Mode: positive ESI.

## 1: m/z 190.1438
86.0966, 5 "C5H12N+" / 104.0707, 100 "C4H10NO2+ (C5H10O lost)" / 112.1122, 3 / 130.1228, 4 "C7H16NO+ (C2H4O2 lost)" / 145.0398, 3 / 146.0798, 2 / 172.1336, 3 / 190.1439, 27 "C9H20NO3+ (precursor)"
Interpretation: Composition C9H20NO3+; not identified further. Elutes at 250 s.

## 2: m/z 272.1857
86.0601, 6 "C4H8NO+" / 87.0443, 7 "C4H7O2+" / 98.0602, 10 "C5H8NO+" / 100.0758, 2 / 101.0599, 19 "C5H9O2+" / 104.0708, 9 "C4H10NO2+" / 138.0916, 3 / 140.1072, 17 "C8H14NO+" / 168.1021, 16 "C9H14NO2+" / 204.1234, 100 "C9H18NO4+ (C5H8 lost)" / 254.0997, 3 / 272.1863, 47 "C14H26NO4+ (precursor)"
Interpretation: Tentative composition C14H26NO4+. Elutes at 256 s.

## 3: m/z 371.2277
87.0442, 4 "C4H7O2+" / 89.0598, 100 "C4H9O2+ (*CCOCCO)" / 107.0704, 3 / 133.0860, 55 "C6H13O3+ (*CCOCCOCCO)" / 177.1123, 10 "C8H17O4+ (*CCOCCOCCOCCO)" / 289.1071, 2 / 371.2333, 3
Interpretation: Octaethylene glycol, OCCOCCOCCOCCOCCOCCOCCOCCO; C16H34O9, [M+H]+. No standard was run. Class: Organooxygen compounds. Elutes at 257 s.
Possible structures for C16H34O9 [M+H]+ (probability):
- Octaethylene glycol, OCCOCCOCCOCCOCCOCCOCCOCCO 0.92
- other 0.08

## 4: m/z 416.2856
89.0599, 100 "C4H9O2+" / 133.0860, 90 "C6H13O3+" / 177.1123, 30 "C8H17O4+" / 239.1492, 6 "C10H23O6+" / 271.0975, 4 / 283.1756, 6 "C12H27O7+" / 289.1077, 5 / 299.0918, 5 / 307.1167, 6 / 317.1025, 8 / 317.1395, 4 / 327.2021, 4 "C14H31O8+ (C4H11NO lost)" / 335.1130, 11 / 335.1500, 5 / 345.0977, 5 / 353.1237, 8 / 363.1074, 10 / 363.1453, 6 / 371.2281, 51 "C16H35O9+ (C2H7N lost)" / 381.1171, 17 / 399.1258, 6 / 416.2890, 7 "C18H42NO9+ (precursor)"
Interpretation: Likely formula C18H38O9 ([M+NH4]+, ion C18H42NO9+). Class: Organooxygen compounds. Elutes at 257 s.

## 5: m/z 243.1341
84.0446, 77 "C4H6NO+" / 86.0966, 100 "C5H12N+" / 129.0659, 41 "C5H9N2O2+" / 132.1020, 48 "C6H14NO2+" / 169.1337, 5 "C9H17N2O+ (C2H2O3 lost)" / 197.1286, 93 "C10H17N2O2+ (CH2O2 lost)" / 225.1257, 2 / 243.1343, 9 "C11H19N2O4+ (precursor)"
Interpretation: Composition C11H19N2O4+; not identified further. Class: Carboxylic acids and derivatives. Elutes at 262 s.

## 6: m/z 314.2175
89.0598, 65 "C4H9O2+" / 103.0754, 100 "C5H11O2+" / 133.0860, 43 "C6H13O3+" / 147.1017, 29 "C7H15O3+" / 177.1127, 11 / 222.1128, 5 / 233.0810, 3 / 233.1183, 3 / 236.0923, 4 / 250.1086, 8 / 251.0919, 3 / 254.1017, 4 / 261.1119, 3 / 268.1167, 8 / 278.1036, 7 / 279.0862, 4 / 279.1226, 3 / 296.1135, 18 / 296.1508, 3 / 296.1866, 3 / 297.0970, 5 / 297.1909, 42 "C13H29O7+ (NH3 lost)"
Interpretation: Likely formula C13H28O7 ([M+NH4]+, ion C13H32NO7+). Elutes at 265 s.
Possible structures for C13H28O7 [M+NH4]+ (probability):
- hexaethylene glycol monomethyl ether, COCCOCCOCCOCCOCCOCCO 0.46
- other 0.54

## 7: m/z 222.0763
82.0291, 8 "C4H4NO+" / 108.0808, 3 / 121.0651, 5 "C8H9O+" / 130.0652, 9 "C9H8N+ (C2H4O4 lost)" / 131.0492, 13 "C9H7O+ (C2H5NO3 lost)" / 133.0290, 3 / 148.0757, 36 "C9H10NO+ (C2H2O3 lost)" / 150.0915, 7 "C9H12NO+ (C2O3 lost)" / 158.0602, 14 "C10H8NO+ (CH2O2 + H2O lost)" / 159.0443, 29 "C10H7O2+ (CH5NO2 lost)" / 162.0918, 2 / 176.0708, 100 "C10H10NO2+ (CH2O2 lost)" / 176.1072, 6 / 176.1431, 2 / 190.0863, 4 / 194.1172, 3 / 204.0656, 32 "C11H10NO3+ (H2O lost)" / 204.1018, 19 / 204.1381, 9 / 222.0765, 82 "C11H12NO4+ (precursor)"
Interpretation: Composition C11H12NO4+; not identified further. Elutes at 268 s.

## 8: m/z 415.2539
87.0442, 6 "C4H7O2+" / 89.0599, 100 "C4H9O2+ (*CCOCCO)" / 107.0704, 3 / 133.0860, 54 "C6H13O3+ (*CCOCCOCCO)" / 177.1124, 11 "C8H17O4+ (*CCOCCOCCOCCO)"
Interpretation: Nonaethylene glycol, OCCOCCOCCOCCOCCOCCOCCOCCOCCO; C18H38O10, [M+H]+. No standard was run. Class: Organooxygen compounds. Elutes at 272 s.
Possible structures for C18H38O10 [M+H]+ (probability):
- Nonaethylene glycol, OCCOCCOCCOCCOCCOCCOCCOCCOCCO 0.92
- other 0.08

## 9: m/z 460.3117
87.0443, 7 "C4H7O2+" / 89.0598, 100 "C4H9O2+" / 109.0652, 4 / 131.0705, 3 / 133.0860, 89 "C6H13O3+" / 177.1124, 34 "C8H17O4+" / 221.1386, 6 "C10H21O5+" / 283.1758, 4 "C12H27O7+" / 301.1078, 4 / 315.1230, 4 / 327.2018, 4 "C14H31O8+" / 333.0986, 3 / 333.1329, 5 / 361.1285, 9 / 379.0995, 3 / 379.1401, 7 / 389.1245, 5 / 407.1326, 8 / 415.2544, 36 "C18H39O10+ (C2H7N lost)" / 425.1004, 3 / 425.1459, 7 / 460.3127, 8 "C20H46NO10+ (precursor)"
Interpretation: Likely formula C20H42O10 ([M+NH4]+, ion C20H46NO10+). Class: Organooxygen compounds. Elutes at 272 s.

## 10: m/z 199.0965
79.0544, 10 "C6H7+" / 85.0286, 5 "C4H5O2+" / 91.0543, 23 "C7H7+" / 93.0699, 63 "C7H9+" / 95.0490, 3 / 97.0647, 3 / 107.0492, 13 "C7H7O+ (C3H8O3 lost)" / 107.0855, 12 "C8H11+ (C2H4O4 lost)" / 109.0648, 3 / 117.0699, 28 "C9H9+ (CH6O4 lost)" / 119.0857, 5 "C9H11+ (CH4O4 lost)" / 121.0649, 11 "C8H9O+ (C2H6O3 lost)" / 125.0025, 2 / 125.0960, 4 "C8H13O+ (C2H2O3 lost)" / 135.0805, 100 "C9H11O+ (CH2O2 + H2O lost)" / 139.0755, 5 "C8H11O2+ (C2H4O2 lost)" / 145.0648, 10 "C10H9O+ (3 H2O lost)" / 153.0911, 31 "C9H13O2+ (CH2O2 lost)" / 163.0754, 77 "C10H11O2+ (2 H2O lost)" / 181.0860, 17 "C10H13O3+ (H2O lost)" / 199.0967, 53 "C10H15O4+ (precursor)"
Interpretation: Likely formula C10H14O4 ([M+H]+, ion C10H15O4+). Elutes at 273 s.

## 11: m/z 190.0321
109.0108, 21 "C6H5S+ (C4H3NO lost)" / 130.0652, 3 / 135.0264, 10 "C8H7S+ (C2HNO lost)" / 135.9979, 7 / 137.0057, 100 "C7H5OS+ (C3H3N lost)" / 146.0601, 3 / 162.0011, 4 / 162.0373, 30 "C9H8NS+ (CO lost)" / 163.0212, 5 "C9H7OS+ (HCN lost)" / 172.0217, 9 "C10H6NS+ (H2O lost)" / 172.9921, 6 / 190.0325, 36 "C10H8NOS+ (precursor)"
Interpretation: Composition C10H8NOS+; not identified further. Elutes at 287 s.
Possible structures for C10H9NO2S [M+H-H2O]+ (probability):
- 2-(2-cyanoethylsulfanyl)benzoic acid, N#CCCSc1ccccc1C(=O)O 0.09
- 2-(1-cyanoethylsulfanyl)benzoic acid, CC(C#N)Sc1ccccc1C(=O)O 0.03
- other 0.88

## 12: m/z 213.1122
79.0545, 4 "C6H7+" / 91.0543, 54 "C7H7+" / 93.0700, 12 "C7H9+" / 95.0492, 47 "C6H7O+" / 97.0649, 9 "C6H9O+" / 99.0442, 100 "C5H7O2+" / 105.0701, 4 "C8H9+" / 107.0856, 11 "C8H11+" / 117.0699, 7 "C9H9+ (C2H8O4 lost)" / 121.1012, 4 "C9H13+ (C2H4O4 lost)" / 131.0856, 25 "C10H11+ (CH6O4 lost)" / 135.0805, 28 "C9H11O+ (C2H6O3 lost)" / 139.0757, 4 / 149.0963, 38 "C10H13O+ (CH2O2 + H2O lost)" / 153.0549, 10 "C8H9O3+ (C3H8O lost)" / 153.0911, 5 "C9H13O2+ (C2H4O2 lost)" / 159.0807, 9 "C11H11O+ (3 H2O lost)" / 167.0708, 5 "C9H11O3+ (C2H6O lost)" / 167.1070, 7 "C10H15O2+ (CH2O2 lost)" / 177.0912, 62 "C11H13O2+ (2 H2O lost)" / 185.0713, 4 / 195.1018, 31 "C11H15O3+ (H2O lost)"
Interpretation: Composition C11H17O4+; not identified further. Elutes at 287 s.

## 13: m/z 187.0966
79.0545, 15 "C6H7+" / 81.0701, 26 "C6H9+" / 95.0856, 45 "C7H11+ (C2H4O4 lost)" / 105.0700, 14 "C8H9+ (CH6O4 lost)" / 109.0650, 2 / 123.0805, 100 "C8H11O+ (CH2O2 + H2O lost)" / 141.0911, 17 "C8H13O2+ (CH2O2 lost)" / 151.0755, 20 "C9H11O2+ (2 H2O lost)" / 169.0861, 12 "C9H13O3+ (H2O lost)" / 187.0971, 7 "C9H15O4+ (precursor)"
Interpretation: Composition C9H15O4+; not identified further. Elutes at 296 s.

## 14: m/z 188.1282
79.0544, 9 "C6H7+" / 81.0701, 3 / 83.0857, 13 "C6H11+" / 86.0601, 3 / 93.0699, 5 "C7H9+ (C2H9NO3 lost)" / 97.1012, 29 "C7H13+ (C2H5NO3 lost)" / 100.1121, 3 / 107.0855, 34 "C8H11+ (CH7NO3 lost)" / 109.1012, 3 / 124.0838, 3 / 124.1121, 16 "C8H14N+ (CH2O2 + H2O lost)" / 125.0961, 40 "C8H13O+ (CH5NO2 lost)" / 135.0804, 26 "C9H11O+ (2 H2O + NH3 lost)" / 142.1227, 20 "C8H16NO+ (CH2O2 lost)" / 152.1070, 9 "C9H14NO+ (2 H2O lost)" / 153.0911, 19 "C9H13O2+ (H2O + NH3 lost)" / 170.1176, 100 "C9H16NO2+ (H2O lost)" / 171.1016, 5 "C9H15O3+ (NH3 lost)" / 188.1281, 4 "C9H18NO3+ (precursor)"
Interpretation: Composition C9H18NO3+; not identified further. Class: Fatty Acyls. Elutes at 297 s.

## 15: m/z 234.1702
85.0651, 2 / 86.0602, 12 "C4H8NO+" / 87.0805, 3 / 102.0550, 5 "C4H8NO2+" / 103.0757, 2 / 104.1071, 38 "C5H14NO+" / 107.0858, 2 / 124.0758, 4 / 125.0962, 13 "C8H13O+" / 153.0911, 66 "C9H13O2+ (C2H11NO2 lost)" / 170.1175, 5 "C9H16NO2+ (C2H8O2 lost)" / 181.0860, 15 / 188.1283, 100 "C9H18NO3+ (C2H6O lost)" / 199.0965, 23 / 216.1598, 7 "C11H22NO3+ (H2O lost)" / 234.1701, 14 "C11H24NO4+ (precursor)"
Interpretation: Composition C11H24NO4+; not identified further. Class: Organooxygen compounds. Elutes at 300 s.

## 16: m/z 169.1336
79.0545, 23 "C6H7+ (C3H10N2O lost)" / 81.0701, 6 "C6H9+ (C3H8N2O lost)" / 82.0653, 6 "C5H8N+ (C4H9NO lost)" / 83.0857, 3 / 95.0856, 2 / 107.0856, 20 "C8H11+ (CH6N2O lost)" / 109.0649, 3 / 123.0805, 3 / 124.1122, 100 "C8H14N+ (CH3NO lost)" / 152.1071, 11 "C9H14NO+ (NH3 lost)" / 169.1338, 4 "C9H17N2O+ (precursor)"
Interpretation: Composition C9H17N2O+; not identified further. Elutes at 325 s.

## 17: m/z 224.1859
99.0804, 3 / 113.9638, 2 / 117.0911, 11 "C6H13O2+" / 131.1068, 100 "C7H15O2+ (C3H11NO2 lost)" / 136.0759, 2 / 142.0864, 3 / 175.1328, 2 / 178.1229, 3 / 189.1485, 4 / 206.1171, 5 / 207.1021, 2 / 207.1592, 28 "C10H23O4+ (NH3 lost)"
Interpretation: Likely formula C10H22O4 ([M+NH4]+, ion C10H26NO4+). Class: Organooxygen compounds. Elutes at 330 s.
Possible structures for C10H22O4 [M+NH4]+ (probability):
- COCC(C)OCC(C)OCC(C)O 0.08
- 3-[3-(3-methoxypropoxy)propoxy]propan-1-ol, COCCCOCCCOCCCO 0.07
- 1-[1-(2-methoxypropoxy)propan-2-yloxy]propan-2-ol, COC(C)COCC(C)OCC(C)O 0.07
- 1-[2-(2-methoxypropoxy)propoxy]propan-2-ol, COC(C)COC(C)COCC(C)O 0.03
- other 0.75

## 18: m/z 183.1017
79.0545, 5 "C6H7+" / 81.0700, 7 "C6H9+" / 91.0542, 6 "C7H7+ (C3H8O3 lost)" / 93.0699, 12 "C7H9+ (C3H6O3 lost)" / 95.0492, 5 "C6H7O+ (C4H8O2 lost)" / 95.0856, 17 "C7H11+ (C3H4O3 lost)" / 97.0649, 3 / 105.0700, 15 "C8H9+ (C2H6O3 lost)" / 109.0648, 9 "C7H9O+ (C3H6O2 lost)" / 109.1013, 15 "C8H13+ (C2H2O3 lost)" / 113.9637, 12 / 119.0856, 32 "C9H11+ (CH2O2 + H2O lost)" / 123.0805, 44 "C8H11O+ (C2H4O2 lost)" / 125.0599, 4 / 131.9744, 7 / 137.0962, 100 "C9H13O+ (CH2O2 lost)" / 147.0806, 13 "C10H11O+ (2 H2O lost)" / 151.0759, 8 "C9H11O2+ (CH4O lost)" / 155.1070, 6 "C9H15O2+ (CO lost)" / 159.9691, 3 / 165.0912, 61 "C10H13O2+ (H2O lost)" / 183.1018, 38 "C10H15O3+ (precursor)"
Interpretation: Composition C10H15O3+; not identified further. Elutes at 343 s.

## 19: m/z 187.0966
79.0545, 3 / 81.0701, 21 "C6H9+" / 91.0543, 2 / 93.0700, 3 / 109.0649, 61 "C7H9O+ (C2H6O3 lost)" / 111.0442, 5 "C6H7O2+ (C3H8O2 lost)" / 119.0492, 2 / 123.1168, 3 / 124.1204, 2 / 127.0754, 5 "C7H11O2+ (C2H4O2 lost)" / 137.0598, 100 "C8H9O2+ (CH6O2 lost)" / 155.0704, 5 "C8H11O3+ (CH4O lost)" / 173.0810, 2
Interpretation: Composition C9H15O4+; not identified further. Elutes at 347 s.

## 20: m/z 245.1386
79.0545, 11 "C6H7+" / 81.0701, 9 "C6H9+" / 83.0494, 4 / 83.0858, 23 "C6H11+" / 93.0700, 6 "C7H9+" / 97.1013, 87 "C7H13+" / 107.0856, 24 "C8H11+" / 109.1012, 5 "C8H13+" / 111.0806, 3 / 117.0698, 4 "C9H9+" / 125.0963, 100 "C8H13O+" / 131.0858, 4 / 135.0806, 12 "C9H11O+" / 143.1068, 7 "C8H15O2+" / 149.0965, 3 / 153.0912, 8 "C9H13O2+ (C3H8O3 lost)" / 171.1021, 16 "C9H15O3+ (C3H6O2 lost)" / 177.0912, 12 "C11H13O2+ (CH8O3 lost)" / 189.1124, 83 "C9H17O4+ (C3H4O lost)" / 199.1117, 3 / 227.1279, 31 "C12H19O4+ (H2O lost)" / 245.1388, 60 "C12H21O5+ (precursor)"
Interpretation: Composition C12H21O5+; not identified further. Elutes at 348 s.

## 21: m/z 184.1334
79.0545, 21 "C6H7+" / 81.0701, 27 "C6H9+" / 83.0493, 8 "C5H7O+" / 84.0809, 4 "C5H10N+" / 86.0602, 8 / 93.0700, 47 "C7H9+ (C3H9NO2 lost)" / 95.0856, 15 "C7H11+ (C3H7NO2 lost)" / 97.0649, 14 "C6H9O+ (C4H9NO lost)" / 97.1013, 30 "C7H13+ (C3H5NO2 lost)" / 100.0758, 12 / 107.0857, 19 "C8H11+ (C2H7NO2 lost)" / 111.1170, 11 "C8H15+ (C2H3NO2 lost)" / 114.1279, 6 / 121.1013, 100 "C9H13+ (CH5NO2 lost)" / 131.0857, 13 "C10H11+ (2 H2O + NH3 lost)" / 138.1279, 47 "C9H16N+ (CH2O2 lost)" / 139.1119, 46 "C9H15O+ (CH3NO lost)" / 149.0963, 20 "C10H13O+ (H2O + NH3 lost)" / 156.1386, 16 "C9H18NO+ (CO lost)" / 166.1227, 8 "C10H16NO+ (H2O lost)" / 167.1068, 8 "C10H15O2+ (NH3 lost)" / 184.1334, 76 "C10H18NO2+ (precursor)"
Interpretation: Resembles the [M+H-H2O]+ spectrum of Sebacic acid (O=C(O)CCCCCCCCC(=O)O, m/z 185.1172); the precursor differs by +HN -O. (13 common, 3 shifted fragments) That gives C10H18NO2+. The scaffold is a hypothesis. Elutes at 349 s.

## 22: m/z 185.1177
79.0545, 15 "C6H7+" / 81.0701, 8 "C6H9+" / 84.9599, 2 / 91.0543, 8 "C7H7+ (C3H10O3 lost)" / 93.0700, 21 "C7H9+ (C3H8O3 lost)" / 97.0650, 2 / 97.1013, 4 / 105.0700, 12 "C8H9+ (C2H8O3 lost)" / 107.0856, 48 "C8H11+ (C2H6O3 lost)" / 109.0649, 11 "C7H9O+ (C3H8O2 lost)" / 121.1013, 29 "C9H13+ (CH2O2 + H2O lost)" / 125.0962, 25 "C8H13O+ (C2H4O2 lost)" / 131.0857, 22 "C10H11+ (3 H2O lost)" / 139.1118, 3 / 149.0963, 100 "C10H13O+ (2 H2O lost)" / 167.1069, 34 "C10H15O2+ (H2O lost)" / 185.1154, 6 "C10H17O3+ (precursor)"
Interpretation: Composition C10H17O3+; not identified further. Elutes at 359 s.

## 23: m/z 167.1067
79.0545, 23 "C6H7+ (C4H8O2 lost)" / 81.0701, 9 "C6H9+ (C4H6O2 lost)" / 84.9599, 83 / 91.0543, 11 "C7H7+ (C3H8O2 lost)" / 93.0700, 31 "C7H9+ (C3H6O2 lost)" / 95.0492, 3 / 97.0649, 3 / 97.1012, 4 / 102.9703, 24 / 105.0700, 18 "C8H9+ (C2H6O2 lost)" / 107.0856, 81 "C8H11+ (C2H4O2 lost)" / 109.0649, 28 "C7H9O+ (C3H6O lost)" / 120.9809, 17 / 121.0651, 4 / 121.1013, 33 "C9H13+ (CH2O2 lost)" / 125.0962, 19 "C8H13O+ (C2H2O lost)" / 131.0856, 32 "C10H11+ (2 H2O lost)" / 138.9917, 3 / 139.1120, 2 / 143.9969, 7 / 149.0963, 100 "C10H13O+ (H2O lost)" / 167.1067, 31 "C10H15O2+ (precursor)"
Interpretation: Composition C10H15O2+; not identified further. May be an in-source fragment. May be an in-source fragment of scan 22. Elutes at 360 s.

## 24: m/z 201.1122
79.0544, 2 "C6H7+" / 81.0700, 3 "C6H9+" / 83.0857, 2 "C6H11+" / 91.0543, 19 "C7H7+" / 93.0700, 13 "C7H9+" / 95.0856, 27 "C7H11+" / 101.0234, 15 / 105.0699, 3 "C8H9+ (C2H8O4 lost)" / 109.0651, 3 / 109.1013, 20 "C8H13+ (C2H4O4 lost)" / 111.0440, 3 / 119.0857, 100 "C9H11+ (CH6O4 lost)" / 123.0805, 3 "C8H11O+ (C2H6O3 lost)" / 128.1433, 2 / 137.0963, 98 "C9H13O+ (CH2O2 + H2O lost)" / 145.1014, 2 / 147.0805, 11 "C10H11O+ (3 H2O lost)" / 155.1066, 9 "C9H15O2+ (CH2O2 lost)" / 165.0913, 13 "C10H13O2+ (2 H2O lost)" / 173.0967, 3 / 183.1019, 5 "C10H15O3+ (H2O lost)" / 201.1124, 46 "C10H17O4+ (precursor)"
Interpretation: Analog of Azelaic acid (O=C(O)CCCCCCCC(=O)O); mass difference +12.0000, +C. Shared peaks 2, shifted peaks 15. So [M+H]+ of C10H16O4. The scaffold is a hypothesis. Elutes at 362 s.

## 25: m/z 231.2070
170.1542, 100 "C10H20NO+ (C2H7NO lost)" / 214.1804, 11 "C12H24NO2+ (NH3 lost)" / 231.2070, 11 "C12H27N2O2+ (precursor)"
Interpretation: Likely formula C12H26N2O2 ([M+H]+, ion C12H27N2O2+). Elutes at 363 s.
Possible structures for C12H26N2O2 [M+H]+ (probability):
- N-[2-(2-hydroxyethylamino)ethyl]octanamide, CCCCCCCC(=O)NCCNCCO 0.15
- other 0.85

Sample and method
Acquired on: Q Exactive
Study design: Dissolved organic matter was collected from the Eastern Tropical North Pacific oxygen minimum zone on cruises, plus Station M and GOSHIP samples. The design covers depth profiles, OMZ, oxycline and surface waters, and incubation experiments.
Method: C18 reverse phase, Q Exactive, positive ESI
Run type: blank
Dataset: Lab ETNP 2017 and 2018
MassIVE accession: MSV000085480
